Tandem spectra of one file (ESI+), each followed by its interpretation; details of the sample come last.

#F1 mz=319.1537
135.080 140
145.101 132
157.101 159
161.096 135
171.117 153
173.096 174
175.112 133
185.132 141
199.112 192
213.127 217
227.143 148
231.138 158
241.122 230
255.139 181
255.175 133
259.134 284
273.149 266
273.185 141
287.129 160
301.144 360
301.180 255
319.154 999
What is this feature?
Ion formula C18H23O5+; adduct and structure open. Elutes at 434 s.
Annotated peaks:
- 319.154: precursor
- 301.144: C18H21O4+ loss of H2O
- 287.129: C17H19O4+ loss of CH4O
- 273.149: C17H21O3+ loss of CH2O2
- 259.134: C16H19O3+ loss of C2H4O2
- 255.139: C17H19O2+ loss of CH2O2 + H2O
- 241.122: C16H17O2+ loss of C2H6O3
- 231.138: C15H19O2+ loss of C3H4O3
- 227.143: C16H19O+ loss of C2H4O4
- 213.127: C15H17O+
- 199.112: C14H15O+
- 185.132: C14H17+
- 171.117: C13H15+

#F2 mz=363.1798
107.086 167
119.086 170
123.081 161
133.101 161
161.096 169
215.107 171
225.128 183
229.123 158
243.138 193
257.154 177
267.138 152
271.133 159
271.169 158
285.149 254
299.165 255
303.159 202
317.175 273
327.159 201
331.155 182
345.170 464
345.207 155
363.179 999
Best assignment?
Ion formula C20H27O6+; adduct and structure open. Elutes at 434 s.
Annotated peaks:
- 363.179: precursor
- 345.170: C20H25O5+ loss of H2O
- 331.155: C19H23O5+ loss of CH4O
- 327.159: C20H23O4+ loss of 2 H2O
- 317.175: C19H25O4+ loss of CH2O2
- 303.159: C18H23O4+ loss of C2H4O2
- 299.165: C19H23O3+ loss of CH2O2 + H2O
- 285.149: C18H21O3+ loss of C2H6O3
- 271.169: C18H23O2+ loss of C2H4O4
- 271.133: C17H19O3+ loss of C3H8O3
- 267.138: C18H19O2+ loss of C2H8O4
- 257.154: C17H21O2+
- 243.138: C16H19O2+
- 229.123: C15H17O2+
- 225.128: C16H17O+
- 215.107: C14H15O2+
- 119.086: C9H11+
- 107.086: C8H11+

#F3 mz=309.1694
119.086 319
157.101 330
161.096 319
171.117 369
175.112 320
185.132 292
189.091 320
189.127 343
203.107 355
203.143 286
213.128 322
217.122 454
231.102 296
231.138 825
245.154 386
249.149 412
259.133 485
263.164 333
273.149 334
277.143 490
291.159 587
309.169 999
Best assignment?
Ion formula C17H25O5+; adduct and structure open. Elutes at 438 s.
Annotated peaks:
- 309.169: precursor
- 291.159: C17H23O4+ loss of H2O
- 277.143: C16H21O4+ loss of CH4O
- 273.149: C17H21O3+ loss of 2 H2O
- 263.164: C16H23O3+ loss of CH2O2
- 259.133: C16H19O3+ loss of CH6O2
- 249.149: C15H21O3+ loss of C2H4O2
- 245.154: C16H21O2+ loss of CH2O2 + H2O
- 231.138: C15H19O2+ loss of C2H6O3
- 231.102: C14H15O3+ loss of C3H10O2
- 217.122: C14H17O2+ loss of C3H8O3
- 213.128: C15H17O+ loss of C2H8O4
- 203.143: C14H19O+
- 203.107: C13H15O2+
- 189.127: C13H17O+
- 189.091: C12H13O2+
- 185.132: C14H17+
- 171.117: C13H15+
- 119.086: C9H11+

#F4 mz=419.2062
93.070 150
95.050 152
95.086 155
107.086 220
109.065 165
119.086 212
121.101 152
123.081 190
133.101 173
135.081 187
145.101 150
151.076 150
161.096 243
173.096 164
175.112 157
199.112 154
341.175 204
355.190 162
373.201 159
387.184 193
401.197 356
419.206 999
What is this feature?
Ion formula C23H31O7+; adduct and structure open. Elutes at 435 s.
Annotated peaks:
- 419.206: precursor
- 401.197: C23H29O6+ loss of H2O
- 373.201: C22H29O5+ loss of CH2O2
- 355.190: C22H27O4+ loss of CH2O2 + H2O
- 341.175: C21H25O4+ loss of C2H6O3
- 199.112: C14H15O+
- 151.076: C9H11O2+
- 119.086: C9H11+
- 109.065: C7H9O+
- 107.086: C8H11+
- 95.086: C7H11+
- 95.050: C6H7O+
- 93.070: C7H9+

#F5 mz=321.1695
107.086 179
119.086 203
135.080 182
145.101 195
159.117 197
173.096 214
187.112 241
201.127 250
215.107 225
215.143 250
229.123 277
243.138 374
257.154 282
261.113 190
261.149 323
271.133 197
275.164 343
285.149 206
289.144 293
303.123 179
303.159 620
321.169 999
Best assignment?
Ion formula C18H25O5+; adduct and structure open. Elutes at 436 s.
Annotated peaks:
- 321.169: precursor
- 303.159: C18H23O4+ loss of H2O
- 289.144: C17H21O4+ loss of CH4O
- 285.149: C18H21O3+ loss of 2 H2O
- 275.164: C17H23O3+ loss of CH2O2
- 271.133: C17H19O3+ loss of CH6O2
- 261.149: C16H21O3+ loss of C2H4O2
- 261.113: C15H17O4+ loss of C3H8O
- 257.154: C17H21O2+ loss of CH2O2 + H2O
- 243.138: C16H19O2+ loss of C2H6O3
- 229.123: C15H17O2+ loss of C3H8O3
- 215.143: C15H19O+
- 215.107: C14H15O2+
- 201.127: C14H17O+
- 119.086: C9H11+
- 107.086: C8H11+

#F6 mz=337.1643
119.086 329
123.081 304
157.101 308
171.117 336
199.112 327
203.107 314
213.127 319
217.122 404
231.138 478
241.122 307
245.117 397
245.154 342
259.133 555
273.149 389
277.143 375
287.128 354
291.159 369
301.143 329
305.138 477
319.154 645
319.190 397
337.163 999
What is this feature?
Ion formula C18H25O6+; adduct and structure open. Elutes at 438 s.
Annotated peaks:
- 337.163: precursor
- 319.154: C18H23O5+ loss of H2O
- 305.138: C17H21O5+ loss of CH4O
- 301.143: C18H21O4+ loss of 2 H2O
- 291.159: C17H23O4+ loss of CH2O2
- 287.128: C17H19O4+ loss of CH6O2
- 277.143: C16H21O4+ loss of C2H4O2
- 273.149: C17H21O3+ loss of CH2O2 + H2O
- 259.133: C16H19O3+ loss of C2H6O3
- 245.154: C16H21O2+ loss of C2H4O4
- 245.117: C15H17O3+ loss of C3H8O3
- 241.122: C16H17O2+ loss of C2H8O4
- 231.138: C15H19O2+
- 217.122: C14H17O2+
- 213.127: C15H17O+
- 203.107: C13H15O2+
- 199.112: C14H15O+
- 171.117: C13H15+
- 119.086: C9H11+

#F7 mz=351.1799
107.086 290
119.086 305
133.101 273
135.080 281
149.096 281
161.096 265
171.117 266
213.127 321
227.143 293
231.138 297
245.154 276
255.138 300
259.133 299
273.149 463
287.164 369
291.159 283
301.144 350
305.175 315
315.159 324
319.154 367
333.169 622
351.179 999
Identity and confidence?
Ion formula C19H27O6+; adduct and structure open. Elutes at 439 s.
Annotated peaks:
- 351.179: precursor
- 333.169: C19H25O5+ loss of H2O
- 319.154: C18H23O5+ loss of CH4O
- 315.159: C19H23O4+ loss of 2 H2O
- 305.175: C18H25O4+ loss of CH2O2
- 301.144: C18H21O4+ loss of CH6O2
- 291.159: C17H23O4+ loss of C2H4O2
- 287.164: C18H23O3+ loss of CH2O2 + H2O
- 273.149: C17H21O3+ loss of C2H6O3
- 259.133: C16H19O3+ loss of C3H8O3
- 255.138: C17H19O2+ loss of C2H8O4
- 245.154: C16H21O2+
- 231.138: C15H19O2+
- 227.143: C16H19O+
- 213.127: C15H17O+
- 171.117: C13H15+
- 119.086: C9H11+
- 107.086: C8H11+

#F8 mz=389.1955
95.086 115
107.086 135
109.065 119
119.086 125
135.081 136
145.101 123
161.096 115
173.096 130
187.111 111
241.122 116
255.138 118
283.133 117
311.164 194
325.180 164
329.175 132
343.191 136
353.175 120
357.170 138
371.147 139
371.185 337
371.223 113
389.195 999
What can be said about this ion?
Ion formula C22H29O6+; adduct and structure open. Elutes at 436 s.
Annotated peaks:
- 389.195: precursor
- 371.185: C22H27O5+ loss of H2O
- 357.170: C21H25O5+ loss of CH4O
- 353.175: C22H25O4+ loss of 2 H2O
- 343.191: C21H27O4+ loss of CH2O2
- 329.175: C20H25O4+ loss of C2H4O2
- 325.180: C21H25O3+ loss of CH2O2 + H2O
- 311.164: C20H23O3+ loss of C2H6O3
- 283.133: C18H19O3+
- 255.138: C17H19O2+
- 241.122: C16H17O2+
- 119.086: C9H11+
- 109.065: C7H9O+
- 107.086: C8H11+
- 95.086: C7H11+

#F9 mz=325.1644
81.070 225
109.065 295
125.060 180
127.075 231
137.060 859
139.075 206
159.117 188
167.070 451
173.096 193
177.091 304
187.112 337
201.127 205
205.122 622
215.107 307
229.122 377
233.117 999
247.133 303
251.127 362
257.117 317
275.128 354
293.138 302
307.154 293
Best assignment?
C17H25O6+; most likely C17H24O6 as [M+H]+. No structure assigned. Elutes at 439 s.
Annotated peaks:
- 307.154: C17H23O5+ loss of H2O
- 293.138: C16H21O5+ loss of CH4O
- 275.128: C16H19O4+ loss of CH6O2
- 257.117: C16H17O3+ loss of CH8O3
- 251.127: C14H19O4+ loss of C3H6O2
- 247.133: C15H19O3+ loss of C2H6O3
- 233.117: C14H17O3+ loss of C3H8O3
- 229.122: C15H17O2+ loss of C2H8O4
- 215.107: C14H15O2+
- 205.122: C13H17O2+
- 201.127: C14H17O+
- 177.091: C11H13O2+
- 167.070: C9H11O3+
- 139.075: C8H11O2+
- 137.060: C8H9O2+
- 127.075: C7H11O2+
- 125.060: C7H9O2+
- 109.065: C7H9O+
- 81.070: C6H9+

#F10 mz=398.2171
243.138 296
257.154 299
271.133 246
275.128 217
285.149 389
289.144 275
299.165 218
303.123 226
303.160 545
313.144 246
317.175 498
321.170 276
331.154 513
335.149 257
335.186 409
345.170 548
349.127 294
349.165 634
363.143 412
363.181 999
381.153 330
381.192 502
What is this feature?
C20H32NO7+; most likely C20H28O7 as [M+NH4]+. No structure assigned. Elutes at 438 s.
Annotated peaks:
- 381.192: C20H29O7+ loss of NH3
- 363.181: C20H27O6+ loss of H2O + NH3
- 349.165: C19H25O6+ loss of CH7NO
- 345.170: C20H25O5+ loss of 2 H2O + NH3
- 335.186: C19H27O5+ loss of CH5NO2
- 335.149: C18H23O6+ loss of C2H9NO
- 331.154: C19H23O5+ loss of CH9NO2
- 321.170: C18H25O5+ loss of C2H7NO2
- 317.175: C19H25O4+ loss of CH7NO3
- 313.144: C19H21O4+ loss of CH11NO3
- 303.160: C18H23O4+ loss of C2H9NO3
- 303.123: C17H19O5+ loss of C3H13NO2
- 299.165: C19H23O3+ loss of CH9NO4
- 289.144: C17H21O4+
- 285.149: C18H21O3+
- 271.133: C17H19O3+
- 257.154: C17H21O2+

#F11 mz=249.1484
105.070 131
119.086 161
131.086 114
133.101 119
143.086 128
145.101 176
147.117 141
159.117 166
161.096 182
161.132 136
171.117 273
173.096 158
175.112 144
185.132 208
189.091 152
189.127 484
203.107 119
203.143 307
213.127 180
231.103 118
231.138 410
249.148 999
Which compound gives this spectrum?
Ion formula C15H21O3+; adduct and structure open. Likely class: Prenol lipids. Elutes at 437 s.
Annotated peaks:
- 249.148: precursor
- 231.138: C15H19O2+ loss of H2O
- 213.127: C15H17O+ loss of 2 H2O
- 203.143: C14H19O+ loss of CH2O2
- 203.107: C13H15O2+ loss of C2H6O
- 189.127: C13H17O+ loss of C2H4O2
- 189.091: C12H13O2+ loss of C3H8O
- 185.132: C14H17+ loss of CH2O2 + H2O
- 171.117: C13H15+ loss of C2H6O3
- 161.132: C12H17+ loss of C3H4O3
- 147.117: C11H15+
- 143.086: C11H11+
- 131.086: C10H11+
- 119.086: C9H11+
- 105.070: C8H9+

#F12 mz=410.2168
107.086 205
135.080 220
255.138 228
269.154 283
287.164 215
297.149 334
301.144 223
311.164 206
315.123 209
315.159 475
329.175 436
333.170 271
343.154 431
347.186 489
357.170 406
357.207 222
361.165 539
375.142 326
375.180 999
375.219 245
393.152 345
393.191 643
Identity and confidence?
C21H32NO7+; most likely C21H28O7 as [M+NH4]+. No structure assigned. Elutes at 437 s.
Annotated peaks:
- 393.191: C21H29O7+ loss of NH3
- 375.180: C21H27O6+ loss of H2O + NH3
- 361.165: C20H25O6+ loss of CH7NO
- 357.170: C21H25O5+ loss of 2 H2O + NH3
- 347.186: C20H27O5+ loss of CH5NO2
- 343.154: C20H23O5+ loss of CH9NO2
- 333.170: C19H25O5+ loss of C2H7NO2
- 329.175: C20H25O4+ loss of CH7NO3
- 315.159: C19H23O4+ loss of C2H9NO3
- 315.123: C18H19O5+ loss of C3H13NO2
- 311.164: C20H23O3+ loss of CH9NO4
- 301.144: C18H21O4+
- 297.149: C19H21O3+
- 287.164: C18H23O3+
- 269.154: C18H21O2+
- 107.086: C8H11+

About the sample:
Source given for the study: environmental samples
Instrument: Q Exactive
Preparation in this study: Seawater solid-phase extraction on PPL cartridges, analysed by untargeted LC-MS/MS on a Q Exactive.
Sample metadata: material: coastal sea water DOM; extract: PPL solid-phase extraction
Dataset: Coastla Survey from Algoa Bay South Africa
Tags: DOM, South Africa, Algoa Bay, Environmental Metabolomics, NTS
